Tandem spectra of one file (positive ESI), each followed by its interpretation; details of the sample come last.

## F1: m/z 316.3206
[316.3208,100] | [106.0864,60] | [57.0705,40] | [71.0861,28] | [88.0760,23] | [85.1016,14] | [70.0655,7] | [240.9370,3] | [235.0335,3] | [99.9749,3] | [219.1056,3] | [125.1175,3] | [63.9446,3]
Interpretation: The ion is C19H42NO2+. (p = 1.00). tR 315 s.

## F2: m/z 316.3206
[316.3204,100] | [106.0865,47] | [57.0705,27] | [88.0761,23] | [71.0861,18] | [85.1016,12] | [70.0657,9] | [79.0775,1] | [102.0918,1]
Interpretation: The ion is C19H42NO2+. (p = 1.00). tR 321 s.

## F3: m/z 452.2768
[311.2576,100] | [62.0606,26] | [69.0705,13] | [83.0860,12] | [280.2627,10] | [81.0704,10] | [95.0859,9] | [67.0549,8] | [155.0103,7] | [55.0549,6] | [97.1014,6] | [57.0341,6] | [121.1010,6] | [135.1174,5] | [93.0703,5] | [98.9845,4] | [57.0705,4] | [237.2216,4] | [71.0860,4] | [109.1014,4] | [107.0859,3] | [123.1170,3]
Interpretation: LPE 16:1, C21H42NO7P, [M+H]+; lysophosphatidylethanolamine by its class-specific fragments. The chain is known only by its carbons and double bonds. tR 322 s.

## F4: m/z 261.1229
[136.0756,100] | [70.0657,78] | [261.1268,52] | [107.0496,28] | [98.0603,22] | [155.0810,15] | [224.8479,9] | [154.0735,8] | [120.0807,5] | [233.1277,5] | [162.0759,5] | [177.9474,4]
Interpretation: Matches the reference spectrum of cyclo(tyrosyl-prolyl). Formula C14H16N2O3, ion [M+H]+, structure O=C1C(Cc2ccc(O)cc2)N=C(O)C2CCCN12. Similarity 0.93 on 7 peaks. tR 322 s.

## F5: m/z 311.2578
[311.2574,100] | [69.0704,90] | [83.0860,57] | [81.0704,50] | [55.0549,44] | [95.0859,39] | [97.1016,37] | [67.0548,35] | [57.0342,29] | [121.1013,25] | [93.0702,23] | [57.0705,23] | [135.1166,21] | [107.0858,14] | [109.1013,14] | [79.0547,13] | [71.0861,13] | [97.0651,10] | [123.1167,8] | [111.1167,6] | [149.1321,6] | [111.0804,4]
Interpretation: The ion is C19H35O3+. May be an in-source fragment. (p = 1.00). tR 323 s.

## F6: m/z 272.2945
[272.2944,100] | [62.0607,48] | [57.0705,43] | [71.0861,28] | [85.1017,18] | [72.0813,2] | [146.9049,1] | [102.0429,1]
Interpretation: C17H38NO+; most likely C17H37NO as [M+H]+. No structure assigned. (p = 0.99). tR 324 s.
Ranked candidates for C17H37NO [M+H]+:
  CCCCCCCCCCCCCC(C)NCCO (in silico) 12%
  2-pentadecoxyethanamine, CCCCCCCCCCCCCCCOCCN 10%
  something else 78%

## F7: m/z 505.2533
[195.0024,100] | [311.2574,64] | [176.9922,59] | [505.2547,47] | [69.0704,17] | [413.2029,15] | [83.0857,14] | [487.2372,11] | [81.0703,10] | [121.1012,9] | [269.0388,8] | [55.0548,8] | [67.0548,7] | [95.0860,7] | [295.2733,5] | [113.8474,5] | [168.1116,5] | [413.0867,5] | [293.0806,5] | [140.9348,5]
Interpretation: [M+Na]+ of LPG 16:1, C22H43O9P. (p = 0.95). tR 325 s.

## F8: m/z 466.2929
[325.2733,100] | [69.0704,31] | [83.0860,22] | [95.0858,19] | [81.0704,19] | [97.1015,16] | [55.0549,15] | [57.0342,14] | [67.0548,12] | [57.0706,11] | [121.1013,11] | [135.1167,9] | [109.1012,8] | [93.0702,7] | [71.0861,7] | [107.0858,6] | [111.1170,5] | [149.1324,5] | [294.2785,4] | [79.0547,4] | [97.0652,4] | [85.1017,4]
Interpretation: Lipid: LPE 17:1 (C22H44NO7P, [M+H]+). tR 325 s.

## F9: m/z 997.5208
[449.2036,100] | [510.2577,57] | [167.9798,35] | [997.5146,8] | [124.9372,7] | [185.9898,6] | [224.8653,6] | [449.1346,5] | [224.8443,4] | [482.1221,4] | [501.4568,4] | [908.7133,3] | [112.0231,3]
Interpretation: No confident match or formula. tR 330 s.

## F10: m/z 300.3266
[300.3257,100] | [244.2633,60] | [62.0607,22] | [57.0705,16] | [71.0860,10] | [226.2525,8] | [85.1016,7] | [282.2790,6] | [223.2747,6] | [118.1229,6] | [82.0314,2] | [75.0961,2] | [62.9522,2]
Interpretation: C19H42NO+; most likely C19H41NO as [M+H]+. No structure assigned. Class: Organonitrogen compounds. (p = 0.95). tR 330 s.

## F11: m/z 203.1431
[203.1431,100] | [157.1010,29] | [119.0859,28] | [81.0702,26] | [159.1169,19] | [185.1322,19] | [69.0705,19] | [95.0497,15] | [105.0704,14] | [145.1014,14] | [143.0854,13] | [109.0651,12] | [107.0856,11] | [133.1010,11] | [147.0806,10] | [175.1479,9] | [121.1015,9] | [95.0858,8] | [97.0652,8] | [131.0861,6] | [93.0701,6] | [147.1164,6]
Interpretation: The ion is C14H19O+. (p = 1.00). tR 331 s.

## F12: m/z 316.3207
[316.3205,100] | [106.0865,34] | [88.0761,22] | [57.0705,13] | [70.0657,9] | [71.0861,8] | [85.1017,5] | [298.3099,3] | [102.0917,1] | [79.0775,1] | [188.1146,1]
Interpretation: The ion is C19H42NO2+. (p = 1.00). tR 332 s.

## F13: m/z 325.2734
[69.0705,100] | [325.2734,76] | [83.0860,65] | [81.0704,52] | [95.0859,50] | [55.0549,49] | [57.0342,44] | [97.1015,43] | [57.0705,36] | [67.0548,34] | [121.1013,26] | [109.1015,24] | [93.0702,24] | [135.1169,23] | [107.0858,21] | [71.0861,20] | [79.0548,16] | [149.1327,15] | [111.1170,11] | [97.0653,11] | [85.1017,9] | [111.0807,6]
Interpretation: C20H37O3+; most likely C20H38O4 as [M+H-H2O]+. No structure assigned. Class: Glycerolipids. (p = 0.91). tR 332 s.

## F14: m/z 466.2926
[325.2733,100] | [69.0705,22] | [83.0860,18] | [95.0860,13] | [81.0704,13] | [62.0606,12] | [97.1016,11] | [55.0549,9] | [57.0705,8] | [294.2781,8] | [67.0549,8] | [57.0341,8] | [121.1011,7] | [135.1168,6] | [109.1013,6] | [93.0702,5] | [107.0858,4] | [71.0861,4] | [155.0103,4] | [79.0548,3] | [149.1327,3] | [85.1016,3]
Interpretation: Level 3: LPE 17:1 | C22H44NO7P | [M+H]+. Double-bond position and branching are not determined. tR 333 s.

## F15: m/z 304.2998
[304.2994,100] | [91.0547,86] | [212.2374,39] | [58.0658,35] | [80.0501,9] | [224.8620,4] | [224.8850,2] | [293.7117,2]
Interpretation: [M]+ of C21H38N: Benzododecinium, CCCCCCCCCCCC[N+](C)(C)Cc1ccccc1, or an isomer much like it. Class: Benzene and substituted derivatives. (p = 0.97). tR 336 s.
Ranked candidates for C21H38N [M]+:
  Benzododecinium, CCCCCCCCCCCC[N+](C)(C)Cc1ccccc1 97%
  something else 3%

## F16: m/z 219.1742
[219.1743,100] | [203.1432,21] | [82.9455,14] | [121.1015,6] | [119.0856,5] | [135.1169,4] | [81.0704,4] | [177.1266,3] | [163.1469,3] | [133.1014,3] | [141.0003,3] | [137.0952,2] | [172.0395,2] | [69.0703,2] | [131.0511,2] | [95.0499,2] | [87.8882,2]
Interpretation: The ion is C15H23O+. (p = 1.00). tR 337 s.
Ranked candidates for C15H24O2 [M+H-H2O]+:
  3,5-Di-tert-butyl-4-hydroxybenzyl alcohol, CC(C)(C)c1cc(CO)cc(C(C)(C)C)c1O 30%
  something else 70%

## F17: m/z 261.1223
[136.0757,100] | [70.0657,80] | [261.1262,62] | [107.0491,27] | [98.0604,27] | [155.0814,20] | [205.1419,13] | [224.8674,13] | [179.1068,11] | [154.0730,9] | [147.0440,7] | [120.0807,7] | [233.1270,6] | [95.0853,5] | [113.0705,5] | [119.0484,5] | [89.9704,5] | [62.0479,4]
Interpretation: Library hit: cyclo(tyrosyl-prolyl); C14H16N2O3; [M+H]+; O=C1C(Cc2ccc(O)cc2)N=C(O)C2CCCN12. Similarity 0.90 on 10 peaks. tR 337 s.

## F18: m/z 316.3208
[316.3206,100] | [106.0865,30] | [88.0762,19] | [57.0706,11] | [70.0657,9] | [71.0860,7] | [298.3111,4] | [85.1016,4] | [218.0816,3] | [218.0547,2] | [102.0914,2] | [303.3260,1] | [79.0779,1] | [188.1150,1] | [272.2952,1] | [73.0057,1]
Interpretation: The ion is C19H42NO2+. (p = 1.00). tR 337 s.

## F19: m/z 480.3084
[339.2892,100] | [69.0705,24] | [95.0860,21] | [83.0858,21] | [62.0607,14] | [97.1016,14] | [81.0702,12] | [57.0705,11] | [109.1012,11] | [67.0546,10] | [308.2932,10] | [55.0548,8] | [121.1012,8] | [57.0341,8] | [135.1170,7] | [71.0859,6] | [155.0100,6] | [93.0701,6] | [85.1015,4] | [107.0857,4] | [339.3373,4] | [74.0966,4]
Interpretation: Level 3: LPE 18:1 | C23H46NO7P | [M+H]+. tR 339 s.

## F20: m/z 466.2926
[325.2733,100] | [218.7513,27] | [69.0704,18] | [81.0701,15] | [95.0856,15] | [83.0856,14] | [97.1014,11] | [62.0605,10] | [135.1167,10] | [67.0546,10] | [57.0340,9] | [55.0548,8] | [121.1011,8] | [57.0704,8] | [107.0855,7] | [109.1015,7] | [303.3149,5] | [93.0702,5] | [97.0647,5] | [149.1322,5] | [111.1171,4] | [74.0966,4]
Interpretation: LPE 17:1, C22H44NO7P, [M+H]+; lysophosphatidylethanolamine by its class-specific fragments. tR 339 s.

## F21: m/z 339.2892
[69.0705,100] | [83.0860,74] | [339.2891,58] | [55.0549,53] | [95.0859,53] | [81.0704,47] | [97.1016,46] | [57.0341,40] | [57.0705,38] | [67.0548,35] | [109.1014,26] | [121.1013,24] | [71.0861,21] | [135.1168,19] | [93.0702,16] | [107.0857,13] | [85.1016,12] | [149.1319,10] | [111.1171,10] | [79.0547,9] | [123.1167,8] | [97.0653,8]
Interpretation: The ion is C21H39O3+. (p = 1.00). tR 341 s.

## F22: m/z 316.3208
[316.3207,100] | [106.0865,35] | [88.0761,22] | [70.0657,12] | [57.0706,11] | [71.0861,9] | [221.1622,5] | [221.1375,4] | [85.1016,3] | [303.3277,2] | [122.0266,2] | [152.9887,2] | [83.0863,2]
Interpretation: The ion is C19H42NO2+. (p = 1.00). tR 342 s.

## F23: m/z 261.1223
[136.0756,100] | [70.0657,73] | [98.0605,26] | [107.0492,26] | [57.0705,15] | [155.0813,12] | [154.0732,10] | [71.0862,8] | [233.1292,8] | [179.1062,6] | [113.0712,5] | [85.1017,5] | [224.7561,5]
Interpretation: Neutral formula C14H16N2O3 ([M+H]+); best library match cyclo(tyrosyl-prolyl), SMILES N1=C(O)C2CCCN2C(=O)C1Cc1ccc(O)cc1. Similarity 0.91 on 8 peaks. tR 342 s.

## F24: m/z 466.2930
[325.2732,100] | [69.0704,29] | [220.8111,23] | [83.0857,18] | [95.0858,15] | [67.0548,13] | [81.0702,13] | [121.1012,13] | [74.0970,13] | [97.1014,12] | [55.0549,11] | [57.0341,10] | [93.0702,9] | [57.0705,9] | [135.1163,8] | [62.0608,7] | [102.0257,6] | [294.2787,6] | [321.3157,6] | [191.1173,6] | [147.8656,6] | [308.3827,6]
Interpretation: Level 3: LPE 17:1 | C22H44NO7P | [M+H]+. tR 344 s.

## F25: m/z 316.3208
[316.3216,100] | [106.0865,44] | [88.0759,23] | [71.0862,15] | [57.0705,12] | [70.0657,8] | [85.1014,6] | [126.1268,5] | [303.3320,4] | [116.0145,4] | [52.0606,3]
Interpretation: The ion is C19H42NO2+. (p = 1.00). tR 348 s.

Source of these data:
Source: Escherichia coli
Acquired on: Q Exactive HF
Study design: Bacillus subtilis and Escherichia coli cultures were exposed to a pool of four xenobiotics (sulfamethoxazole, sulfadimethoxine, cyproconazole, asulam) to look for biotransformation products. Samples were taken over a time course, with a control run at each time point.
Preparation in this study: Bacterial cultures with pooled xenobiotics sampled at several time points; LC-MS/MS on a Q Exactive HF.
Sample: method: Q Exactive HF; treatment: control (no xenobiotics); time: time point 4
Study: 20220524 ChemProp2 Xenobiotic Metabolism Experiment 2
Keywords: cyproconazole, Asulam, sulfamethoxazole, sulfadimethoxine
